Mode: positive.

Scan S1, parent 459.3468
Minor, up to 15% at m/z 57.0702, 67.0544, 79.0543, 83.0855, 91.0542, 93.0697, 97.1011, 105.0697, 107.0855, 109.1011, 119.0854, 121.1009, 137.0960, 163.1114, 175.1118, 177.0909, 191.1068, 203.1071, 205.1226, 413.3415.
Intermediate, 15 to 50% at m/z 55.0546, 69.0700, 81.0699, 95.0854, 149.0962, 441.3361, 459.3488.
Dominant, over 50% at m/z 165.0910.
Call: C29H47O4+; most likely C29H46O4 as [M+H]+. No structure assigned. Likely class: Prenol lipids. Retention time: 206 s.
Annotated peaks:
- 55.0546 C4H7+
- 57.0702 C4H9+
- 67.0544 C5H7+
- 69.0700 C5H9+
- 79.0543 C6H7+
- 81.0699 C6H9+
- 83.0855 C6H11+
- 91.0542 C7H7+
- 93.0697 C7H9+
- 95.0854 C7H11+
- 97.1011 C7H13+
- 105.0697 C8H9+
- 107.0855 C8H11+
- 109.1011 C8H13+
- 119.0854 C9H11+
- 121.1009 C9H13+
- 137.0960 C9H13O+
- 149.0962 C10H13O+
- 163.1114 C11H15O+
- 165.0910 C10H13O2+
- 177.0909 C11H13O2+
- 191.1068 C12H15O2+
- 203.1071 C13H15O2+
- 205.1226 C13H17O2+
- 413.3415 C28H45O2+
- 441.3361 C29H45O3+
- 459.3488 C29H47O4+ (precursor)
Ranked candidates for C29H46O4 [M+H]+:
- CC(=CCCC(C)CCCC(C)CCCC1(C)CCc2c(C)c(O)c(C)c(C)c2O1)C(=O)O (in silico) (14%)
- Cc1c(C)c2c(c(C=O)c1O)CCC(C)(C(=O)CCC(C)CCCC(C)CCCC(C)C)O2 (10%)
- none of these (76%)

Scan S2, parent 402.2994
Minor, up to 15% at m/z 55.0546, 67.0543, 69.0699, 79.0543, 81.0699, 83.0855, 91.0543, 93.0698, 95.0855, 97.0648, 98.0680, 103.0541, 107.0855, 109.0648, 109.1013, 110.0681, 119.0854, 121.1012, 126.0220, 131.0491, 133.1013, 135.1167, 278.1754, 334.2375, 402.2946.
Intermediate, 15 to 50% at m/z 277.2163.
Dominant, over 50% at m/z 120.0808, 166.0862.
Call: C25H40NO3+; most likely C25H39NO3 as [M+H]+. No structure assigned. Likely class: Carboxylic acids and derivatives. Retention time: 195 s.
Annotated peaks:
- 55.0546 C4H7+
- 67.0543 C5H7+
- 69.0699 C5H9+
- 79.0543 C6H7+
- 81.0699 C6H9+
- 83.0855 C6H11+
- 91.0543 C7H7+
- 93.0698 C7H9+
- 95.0855 C7H11+
- 97.0648 C6H9O+
- 107.0855 C8H11+
- 109.0648 C7H9O+
- 120.0808 C8H10N+
- 121.1012 C9H13+
- 135.1167 C10H15+
- 166.0862 C9H12NO2+
- 277.2163 C18H29O2+
- 278.1754 C16H24NO3+

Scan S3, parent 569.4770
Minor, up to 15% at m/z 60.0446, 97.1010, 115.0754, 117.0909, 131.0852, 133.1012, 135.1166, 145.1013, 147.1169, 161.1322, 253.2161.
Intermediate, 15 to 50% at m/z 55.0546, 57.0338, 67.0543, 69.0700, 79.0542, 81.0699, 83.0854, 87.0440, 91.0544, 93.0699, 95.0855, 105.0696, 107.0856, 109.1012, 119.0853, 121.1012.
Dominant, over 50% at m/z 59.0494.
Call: Tentative composition C34H65O6+. Retention time: 202 s.
Annotated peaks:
- 55.0546 C4H7+
- 57.0338 C3H5O+
- 59.0494 C3H7O+
- 67.0543 C5H7+
- 69.0700 C5H9+
- 79.0542 C6H7+
- 81.0699 C6H9+
- 83.0854 C6H11+
- 87.0440 C4H7O2+
- 91.0544 C7H7+
- 93.0699 C7H9+
- 95.0855 C7H11+
- 97.1010 C7H13+
- 105.0696 C8H9+
- 107.0856 C8H11+
- 109.1012 C8H13+
- 115.0754 C6H11O2+
- 117.0909 C6H13O2+
- 119.0853 C9H11+
- 121.1012 C9H13+
- 131.0852 C10H11+
- 133.1012 C10H13+
- 135.1166 C10H15+
- 145.1013 C11H13+
- 147.1169 C11H15+
- 161.1322 C12H17+
- 253.2161 C16H29O2+

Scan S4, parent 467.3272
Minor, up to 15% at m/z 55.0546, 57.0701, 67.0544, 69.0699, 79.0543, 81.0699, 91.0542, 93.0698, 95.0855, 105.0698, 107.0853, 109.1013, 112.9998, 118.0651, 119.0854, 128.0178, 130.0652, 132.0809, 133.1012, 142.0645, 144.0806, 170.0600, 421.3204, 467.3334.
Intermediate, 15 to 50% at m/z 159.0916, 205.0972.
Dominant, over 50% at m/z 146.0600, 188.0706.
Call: C29H43N2O3+; most likely C29H42N2O3 as [M+H]+. No structure assigned. Likely class: Carboxylic acids and derivatives. Retention time: 194 s.
Annotated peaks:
- 67.0544 C5H7+
- 81.0699 C6H9+
- 91.0542 C7H7+
- 93.0698 C7H9+
- 95.0855 C7H11+
- 118.0651 C8H8N+
- 130.0652 C9H8N+
- 132.0809 C9H10N+
- 133.1012 C10H13+
- 144.0806 C10H10N+
- 146.0600 C9H8NO+
- 159.0916 C10H11N2+
- 170.0600 C11H8NO+
- 188.0706 C11H10NO2+
- 205.0972 C11H13N2O2+
- 421.3204 C28H41N2O+

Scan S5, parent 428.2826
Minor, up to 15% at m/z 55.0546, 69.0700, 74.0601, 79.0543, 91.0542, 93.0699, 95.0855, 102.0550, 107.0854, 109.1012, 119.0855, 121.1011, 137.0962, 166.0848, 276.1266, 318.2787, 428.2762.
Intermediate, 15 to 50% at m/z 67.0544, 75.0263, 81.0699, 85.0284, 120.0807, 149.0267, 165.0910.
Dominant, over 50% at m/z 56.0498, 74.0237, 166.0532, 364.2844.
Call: C23H42NO4S+; most likely C23H41NO4S as [M+H]+. No structure assigned. Likely class: Carboxylic acids and derivatives. Retention time: 182 s.
Annotated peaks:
- 55.0546 C4H7+
- 56.0498 C3H6N+
- 67.0544 C5H7+
- 69.0700 C5H9+
- 74.0237 C2H4NO2+
- 74.0601 C3H8NO+
- 79.0543 C6H7+
- 81.0699 C6H9+
- 85.0284 C4H5O2+
- 91.0542 C7H7+
- 93.0699 C7H9+
- 95.0855 C7H11+
- 102.0550 C4H8NO2+
- 107.0854 C8H11+
- 109.1012 C8H13+
- 119.0855 C9H11+
- 120.0807 C8H10N+
- 121.1011 C9H13+
- 137.0962 C9H13O+
- 149.0267 C5H9O3S+
- 165.0910 C10H13O2+
- 166.0532 C5H12NO3S+
- 276.1266 C12H22NO4S+
- 318.2787 C21H36NO+
- 364.2844 C22H38NO3+

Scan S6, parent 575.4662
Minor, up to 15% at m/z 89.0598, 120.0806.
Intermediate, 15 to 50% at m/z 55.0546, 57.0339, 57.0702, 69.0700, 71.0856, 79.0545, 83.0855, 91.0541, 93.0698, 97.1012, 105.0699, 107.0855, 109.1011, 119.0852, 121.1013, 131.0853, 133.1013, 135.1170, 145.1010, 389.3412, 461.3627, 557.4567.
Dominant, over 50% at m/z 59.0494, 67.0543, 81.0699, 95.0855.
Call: Level 4: C36H63O5+. Retention time: 212 s.
Annotated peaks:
- 55.0546 C4H7+
- 57.0339 C3H5O+
- 57.0702 C4H9+
- 59.0494 C3H7O+
- 67.0543 C5H7+
- 69.0700 C5H9+
- 71.0856 C5H11+
- 79.0545 C6H7+
- 81.0699 C6H9+
- 83.0855 C6H11+
- 91.0541 C7H7+
- 93.0698 C7H9+
- 95.0855 C7H11+
- 97.1012 C7H13+
- 105.0699 C8H9+
- 107.0855 C8H11+
- 109.1011 C8H13+
- 119.0852 C9H11+
- 121.1013 C9H13+
- 131.0853 C10H11+
- 133.1013 C10H13+
- 135.1170 C10H15+
- 145.1010 C11H13+
- 389.3412 C26H45O2+
- 461.3627 C29H49O4+
- 557.4567 C36H61O4+

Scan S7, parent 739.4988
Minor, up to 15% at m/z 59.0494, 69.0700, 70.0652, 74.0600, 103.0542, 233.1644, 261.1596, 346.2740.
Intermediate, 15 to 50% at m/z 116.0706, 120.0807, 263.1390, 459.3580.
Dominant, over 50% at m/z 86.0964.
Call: C42H67N4O7+; most likely C42H66N4O7 as [M+H]+. No structure assigned. Retention time: 193 s.
Annotated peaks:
- 59.0494 C3H7O+
- 69.0700 C5H9+
- 70.0652 C4H8N+
- 74.0600 C3H8NO+
- 86.0964 C5H12N+
- 116.0706 C5H10NO2+
- 120.0807 C8H10N+
- 263.1390 C14H19N2O3+
- 459.3580 C28H47N2O3+
Ranked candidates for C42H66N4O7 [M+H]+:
- CCCCCC=CCC=CCCCCCCCC(=O)NC(C(=O)NC(C(=O)NC(Cc1ccccc1)C(=O)N1CCCC1C(=O)O)C(C)CC)C(C)O (in silico) (18%)
- none of these (82%)

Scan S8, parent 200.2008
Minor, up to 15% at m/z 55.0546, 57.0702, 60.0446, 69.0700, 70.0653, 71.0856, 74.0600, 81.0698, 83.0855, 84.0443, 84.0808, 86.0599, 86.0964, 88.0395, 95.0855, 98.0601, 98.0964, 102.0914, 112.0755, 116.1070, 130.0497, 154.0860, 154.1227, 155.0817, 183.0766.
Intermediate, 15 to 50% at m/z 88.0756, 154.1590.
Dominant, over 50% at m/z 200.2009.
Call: C12H26NO+; most likely C12H25NO as [M+H]+. No structure assigned. Retention time: 177 s.
Annotated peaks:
- 55.0546 C4H7+
- 57.0702 C4H9+
- 60.0446 C2H6NO+
- 69.0700 C5H9+
- 70.0653 C4H8N+
- 71.0856 C5H11+
- 74.0600 C3H8NO+
- 81.0698 C6H9+
- 83.0855 C6H11+
- 84.0808 C5H10N+
- 86.0599 C4H8NO+
- 86.0964 C5H12N+
- 88.0756 C4H10NO+
- 95.0855 C7H11+
- 98.0964 C6H12N+
- 102.0914 C5H12NO+
- 116.1070 C6H14NO+
- 154.1590 C10H20N+
- 200.2009 C12H26NO+ (precursor)
Ranked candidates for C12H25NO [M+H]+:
- Dodecanamide, CCCCCCCCCCCC(N)=O (44%)
- none of these (56%)

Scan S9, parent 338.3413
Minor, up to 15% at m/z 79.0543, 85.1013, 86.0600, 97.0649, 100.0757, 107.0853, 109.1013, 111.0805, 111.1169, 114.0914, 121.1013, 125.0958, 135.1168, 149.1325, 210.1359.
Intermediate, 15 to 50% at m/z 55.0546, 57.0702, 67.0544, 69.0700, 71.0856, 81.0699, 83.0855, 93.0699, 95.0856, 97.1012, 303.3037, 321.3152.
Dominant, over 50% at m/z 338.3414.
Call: C22H44NO+; most likely C22H43NO as [M+H]+. No structure assigned. Likely class: Fatty Acyls. Retention time: 211 s.
Annotated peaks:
- 55.0546 C4H7+
- 57.0702 C4H9+
- 67.0544 C5H7+
- 69.0700 C5H9+
- 71.0856 C5H11+
- 79.0543 C6H7+
- 81.0699 C6H9+
- 83.0855 C6H11+
- 85.1013 C6H13+
- 86.0600 C4H8NO+
- 93.0699 C7H9+
- 95.0856 C7H11+
- 97.0649 C6H9O+
- 97.1012 C7H13+
- 100.0757 C5H10NO+
- 107.0853 C8H11+
- 109.1013 C8H13+
- 111.0805 C7H11O+
- 111.1169 C8H15+
- 114.0914 C6H12NO+
- 121.1013 C9H13+
- 125.0958 C8H13O+
- 135.1168 C10H15+
- 149.1325 C11H17+
- 303.3037 C22H39+
- 321.3152 C22H41O+
- 338.3414 C22H44NO+ (precursor)

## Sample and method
Source: Mus musculus
MS platform: Q Exactive
Sample: treatment: uninfected control; method: C8 reverse phase, positive mode, Q Exactive ddMS2; time: 12 days post infection; material: small intestine contents
Dataset: Mice GIMap Small-Intestine Positive
